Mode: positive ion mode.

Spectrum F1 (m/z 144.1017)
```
98.0963 100% <C6H12N+ (loss of CH2O2)>
70.0651 64% <C4H8N+ (loss of C3H6O2)>
98.0596 50% <C5H8NO+ (loss of C2H6O)>
144.1014 15% <C7H14NO2+ (precursor)>
55.0542 12% <C4H7+ (loss of C3H7NO2)>
40.9637 8%
```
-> The ion is C7H14NO2+. Class: Carboxylic acids and derivatives. tR 4.8 min. CE 50.

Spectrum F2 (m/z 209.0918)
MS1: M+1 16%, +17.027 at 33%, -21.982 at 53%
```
70.0651 100% <C4H8N+>
84.0442 51% <C4H6NO+>
181.0982 32%
114.1294 17%
125.0713 14% <C6H9N2O+ (loss of C4H4O2)>
```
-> The ion is C10H13N2O3+. tR 4.8 min. CE 50.
Possible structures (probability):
- 21% 1,7-diazatricyclo[7.3.0.03,7]dodecane-2,6,8-trione, O=C1C2CCC(=O)N2C(=O)C2CCCN12 as [M+H]+
- 10% Cyclo(Pro-Glu), O=C(O)CCC1NC(=O)C2CCCN2C1=O as [M+H-H2O]+
- 6% PyroGlu-Pro, O=C1CCC(C(=O)N2CCCC2C(=O)O)N1 as [M+H-H2O]+
- 63% other

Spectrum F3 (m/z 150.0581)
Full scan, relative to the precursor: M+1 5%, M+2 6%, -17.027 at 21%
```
56.0494 100% <C3H6N+ (loss of C2H6O2S)>
61.0106 78% <C2H5S+ (loss of C3H7NO2)>
104.0529 37% <C4H10NS+ (loss of CH2O2)>
133.0316 21% <C5H9O2S+ (loss of NH3)>
74.0234 11% <C2H4NO2+ (loss of C3H8S)>
51.9083 8%
```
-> Methionine, CSCCC(N)C(=O)O; C5H11NO2S, [M+H]+. No standard was run. Class: Carboxylic acids and derivatives. tR 4.8 min. CE 50.
Possible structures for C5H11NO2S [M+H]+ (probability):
- 90% Methionine, CSCCC(N)C(=O)O
- 10% other

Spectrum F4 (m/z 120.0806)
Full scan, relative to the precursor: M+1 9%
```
120.0806 100% <C8H10N+ (precursor)>
103.0541 47% <C8H7+ (loss of NH3)>
93.0697 9% <C7H9+ (loss of HCN)>
74.0600 8%
56.0494 6% <C3H6N+ (loss of C5H4)>
91.0541 5% <C7H7+ (loss of CH3N)>
77.0384 4% <C6H5+ (loss of C2H5N)>
42.0338 2%
105.0446 2%
102.0550 1%
```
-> The ion is C8H10N+. Possibly formed in the source. tR 4.8 min. CE 50.

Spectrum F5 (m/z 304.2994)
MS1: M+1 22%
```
91.0541 100% <C7H7+>
58.0650 37% <C3H8N+>
304.2999 30% <C21H38N+ (precursor)>
212.2377 20% <C14H30N+ (loss of C7H8)>
120.0804 2%
217.1344 2%
245.1284 2%
60.0180 2%
164.1844 1%
```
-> The ion is C21H38N+. tR 4.8 min. CE 50.

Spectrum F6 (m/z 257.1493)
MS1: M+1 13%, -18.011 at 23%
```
98.0962 100% <C6H12N+>
98.0600 77% <C5H8NO+>
70.0651 40% <C4H8N+>
126.0552 23% <C6H8NO2+>
55.0600 10%
200.8617 9%
204.7755 8%
100.0529 8%
```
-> The ion is C12H21N2O4+. tR 4.8 min. CE 50.

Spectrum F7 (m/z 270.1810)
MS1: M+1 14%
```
112.0757 100% <C6H10NO+>
225.1603 77% <C12H21N2O2+ (loss of CH3NO)>
84.0806 70% <C5H10N+>
86.0964 62% <C5H12N+>
141.1024 46% <C7H13N2O+>
211.1438 29% <C11H19N2O2+ (loss of C2H5NO)>
247.2018 24%
62.9345 22%
199.2309 22%
61.9690 21%
```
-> The ion is C13H24N3O3+. tR 4.8 min. CE 50.

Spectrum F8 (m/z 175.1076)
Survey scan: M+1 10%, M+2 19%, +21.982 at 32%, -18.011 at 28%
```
70.0652 100% <C4H8N+>
112.0759 65% <C6H10NO+ (loss of CH5NO2)>
84.0808 46% <C5H10N+ (loss of C2H5NO3)>
47.9794 31%
162.8851 31%
118.9491 29%
```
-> The ion is C7H15N2O3+. tR 4.8 min. CE 50.

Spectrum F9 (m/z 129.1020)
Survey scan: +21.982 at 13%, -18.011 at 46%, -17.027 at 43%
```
84.0806 100% <C5H10N+ (loss of CH3NO)>
84.0443 43% <C4H6NO+ (loss of C2H7N)>
72.9748 15%
48.0604 15%
```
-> The ion is C6H13N2O+. Possibly formed in the source. tR 4.8 min. CE 50.

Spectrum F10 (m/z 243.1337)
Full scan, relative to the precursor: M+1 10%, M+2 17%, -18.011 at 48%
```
98.0963 100% <C6H12N+>
98.0601 94% <C5H8NO+>
84.0810 75% <C5H10N+>
86.0964 55% <C5H12N+>
84.0445 34% <C4H6NO+>
197.1281 33% <C10H17N2O2+ (loss of CH2O2)>
58.0652 32% <C3H8N+>
226.2533 31%
70.0651 26% <C4H8N+>
```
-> The ion is C11H19N2O4+. tR 4.8 min. CE 50.

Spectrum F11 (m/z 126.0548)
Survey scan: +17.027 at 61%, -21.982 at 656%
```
70.0651 100% <C4H8N+ (loss of C2O2)>
126.0554 87% <C6H8NO2+ (precursor)>
109.0742 87%
98.0603 71% <C5H8NO+ (loss of CO)>
104.1015 34%
111.8398 34%
```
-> The ion is C6H8NO2+. tR 4.8 min. CE 50.

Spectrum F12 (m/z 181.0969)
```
70.0651 100% <C4H8N+>
84.0446 43% <C4H6NO+ (loss of C5H7NO)>
181.0959 36% <C9H13N2O2+ (precursor)>
125.0713 34% <C6H9N2O+ (loss of C3H4O)>
```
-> The ion is C9H13N2O2+. tR 4.8 min. CE 50.

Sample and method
Organism: Escherichia coli
Acquired on: Thermo Orbitrap Exploris 240
This injection: material: culture supernatant; dose: 4x MIC; strain: clinical isolate; time: 4 h
Project: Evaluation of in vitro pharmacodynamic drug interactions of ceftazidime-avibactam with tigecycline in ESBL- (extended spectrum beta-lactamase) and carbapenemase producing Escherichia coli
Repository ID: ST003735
